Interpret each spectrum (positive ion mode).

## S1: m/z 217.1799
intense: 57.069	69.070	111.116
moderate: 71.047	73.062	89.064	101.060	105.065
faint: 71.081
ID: Ion C12H25O3+, likely [M+H]+ of C12H24O3; structure open. tR 1481 s.
Possible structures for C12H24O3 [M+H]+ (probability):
- CC(C)C(=O)OCC(C)(C)C(O)C(C)C, p=28%
- (1-hydroxy-2,2,4-trimethylpentan-3-yl) 2-methylpropanoate, CC(C)C(=O)OC(C(C)C)C(C)(C)CO, p=7%
- 3-hydroxy-2,4,4-trimethylpentyl 2-methylpropanoate, CC(C)C(=O)OCC(C)C(O)C(C)(C)C, p=3%
- CC(C)C(=O)OC(C(C)CO)C(C)(C)C, p=3%
- none of these, p=59%
Peaks:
- m/z 111.116 C8H15+
- m/z 101.060 C5H9O2+
- m/z 69.070 C5H9+
- m/z 57.069 C4H9+

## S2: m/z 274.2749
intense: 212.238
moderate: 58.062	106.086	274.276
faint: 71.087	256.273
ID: Ion C16H36NO2+, likely [M+H]+ of C16H35NO2; structure open. tR 1502 s.
Possible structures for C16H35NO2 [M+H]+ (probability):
- 2-[2-(dodecylamino)ethoxy]ethanol, CCCCCCCCCCCCNCCOCCO, p=8%
- Lauryldiethanolamine, CCCCCCCCCCCCN(CCO)CCO, p=5%
- none of these, p=87%
Peaks:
- m/z 274.276 C16H36NO2+ precursor
- m/z 212.238 C14H30N+ loss of C2H6O2
- m/z 106.086 C4H12NO2+

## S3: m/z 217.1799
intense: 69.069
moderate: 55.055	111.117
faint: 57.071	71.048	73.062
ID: Ion C12H25O3+, likely [M+H]+ of C12H24O3; structure open. tR 1508 s.
Possible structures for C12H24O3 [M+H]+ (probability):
- CC(C)C(=O)OCC(C)(C)C(O)C(C)C, p=28%
- (1-hydroxy-2,2,4-trimethylpentan-3-yl) 2-methylpropanoate, CC(C)C(=O)OC(C(C)C)C(C)(C)CO, p=7%
- 3-hydroxy-2,4,4-trimethylpentyl 2-methylpropanoate, CC(C)C(=O)OCC(C)C(O)C(C)(C)C, p=3%
- CC(C)C(=O)OC(C(C)CO)C(C)(C)C, p=3%
- none of these, p=59%
Peaks:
- m/z 111.117 C8H15+
- m/z 69.069 C5H9+
- m/z 57.071 C4H9+
- m/z 55.055 C4H7+

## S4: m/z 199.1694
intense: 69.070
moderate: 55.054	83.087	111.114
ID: Ion formula C12H23O2+; adduct and structure open. tR 1519 s.
Possible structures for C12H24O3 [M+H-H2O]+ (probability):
- CC(C)C(=O)OCC(C)(C)C(O)C(C)C, p=11%
- none of these, p=89%
Peaks:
- m/z 69.070 C5H9+
- m/z 55.054 C4H7+

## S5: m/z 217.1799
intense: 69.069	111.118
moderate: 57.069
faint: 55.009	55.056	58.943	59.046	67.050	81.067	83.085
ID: Ion C12H25O3+, likely [M+H]+ of C12H24O3; structure open. tR 1520 s.
Possible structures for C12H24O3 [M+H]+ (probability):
- CC(C)C(=O)OCC(C)(C)C(O)C(C)C, p=28%
- (1-hydroxy-2,2,4-trimethylpentan-3-yl) 2-methylpropanoate, CC(C)C(=O)OC(C(C)C)C(C)(C)CO, p=7%
- 3-hydroxy-2,4,4-trimethylpentyl 2-methylpropanoate, CC(C)C(=O)OCC(C)C(O)C(C)(C)C, p=3%
- CC(C)C(=O)OC(C(C)CO)C(C)(C)C, p=3%
- none of these, p=59%
Peaks:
- m/z 111.118 C8H15+
- m/z 83.085 C6H11+
- m/z 69.069 C5H9+
- m/z 57.069 C4H9+

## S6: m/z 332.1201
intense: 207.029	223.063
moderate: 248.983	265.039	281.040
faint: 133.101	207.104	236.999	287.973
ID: No annotation. tR 1567 s.

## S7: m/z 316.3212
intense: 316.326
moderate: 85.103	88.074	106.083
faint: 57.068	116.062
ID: Unassigned. tR 1597 s.

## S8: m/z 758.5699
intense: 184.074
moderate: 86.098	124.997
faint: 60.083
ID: Level 3: PC 34:2 | C42H80NO8P | [M+H]+. tR 1598 s.

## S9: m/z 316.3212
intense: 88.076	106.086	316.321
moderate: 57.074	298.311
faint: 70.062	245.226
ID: Ion formula C19H42NO2+; adduct and structure open. tR 1599 s.
Peaks:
- m/z 316.321 C19H42NO2+ precursor
- m/z 298.311 C19H40NO+ loss of H2O

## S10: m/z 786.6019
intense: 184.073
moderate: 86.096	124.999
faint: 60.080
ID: phosphatidylcholine; PC 36:2; C44H84NO8P; [M+H]+. tR 1601 s.
Peaks:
- m/z 184.073 C5H15NO4P+
- m/z 124.999 C2H6O4P+
- m/z 86.096 C5H12N+
- m/z 60.080 C3H10N+

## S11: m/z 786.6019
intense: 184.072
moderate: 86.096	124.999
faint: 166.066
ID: PC 36:2, C44H84NO8P, [M+H]+; phosphatidylcholine by its class-specific fragments. tR 1602 s.
Peaks:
- m/z 184.072 C5H15NO4P+
- m/z 166.066 C12H8N+
- m/z 124.999 C2H6O4P+
- m/z 86.096 C5H12N+

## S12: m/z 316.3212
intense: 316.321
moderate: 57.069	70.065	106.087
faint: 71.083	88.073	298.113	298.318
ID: Ion formula C19H42NO2+; adduct and structure open. tR 1611 s.
Peaks:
- m/z 316.321 C19H42NO2+ precursor
- m/z 57.069 C4H9+

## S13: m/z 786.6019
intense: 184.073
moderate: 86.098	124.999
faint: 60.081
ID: Fragments are those of a phosphatidylcholine. Mass fits PC 36:2, C44H84NO8P, as [M+H]+. tR 1617 s.
Peaks:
- m/z 184.073 C5H15NO4P+
- m/z 124.999 C2H6O4P+
- m/z 60.081 C3H10N+

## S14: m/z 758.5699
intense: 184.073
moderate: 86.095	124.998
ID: Level 3: PC 34:2 | C42H80NO8P | [M+H]+. tR 1626 s.
Peaks:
- m/z 184.073 C5H15NO4P+
- m/z 86.095 C5H12N+

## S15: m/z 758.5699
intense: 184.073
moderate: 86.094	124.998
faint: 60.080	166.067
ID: Level 3: PC 34:2 | C42H80NO8P | [M+H]+. tR 1638 s.
Peaks:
- m/z 184.073 C5H15NO4P+
- m/z 124.998 C2H6O4P+
- m/z 60.080 C3H10N+

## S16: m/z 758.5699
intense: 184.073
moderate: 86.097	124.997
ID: [M+H]+ of PC 34:2, C42H80NO8P (rule-based lipid annotation). tR 1640 s.
Peaks:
- m/z 184.073 C5H15NO4P+
- m/z 86.097 C5H12N+

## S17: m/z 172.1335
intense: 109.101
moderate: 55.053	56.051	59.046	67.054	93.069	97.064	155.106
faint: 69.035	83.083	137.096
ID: Ion formula C9H18NO2+; adduct and structure open. tR 1648 s.
Peaks:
- m/z 155.106 C9H15O2+ loss of NH3
- m/z 137.096 C9H13O+ loss of H2O + NH3
- m/z 109.101 C8H13+ loss of CH5NO2
- m/z 97.064 C6H9O+ loss of C3H9NO
- m/z 93.069 C7H9+ loss of C2H9NO2
- m/z 67.054 C5H7+
- m/z 55.053 C4H7+

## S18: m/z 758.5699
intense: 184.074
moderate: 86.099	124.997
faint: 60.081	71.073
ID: phosphatidylcholine; PC 34:2; C42H80NO8P; [M+H]+. tR 1651 s.
Peaks:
- m/z 184.074 C5H15NO4P+
- m/z 60.081 C3H10N+

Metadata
MS platform: 6530A Q-TOF LC/MS
This injection: run type: blank
Project: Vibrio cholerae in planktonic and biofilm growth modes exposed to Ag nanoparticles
Keywords: vibrio cholerae, silver nanoparticles, planktonic, biofilm
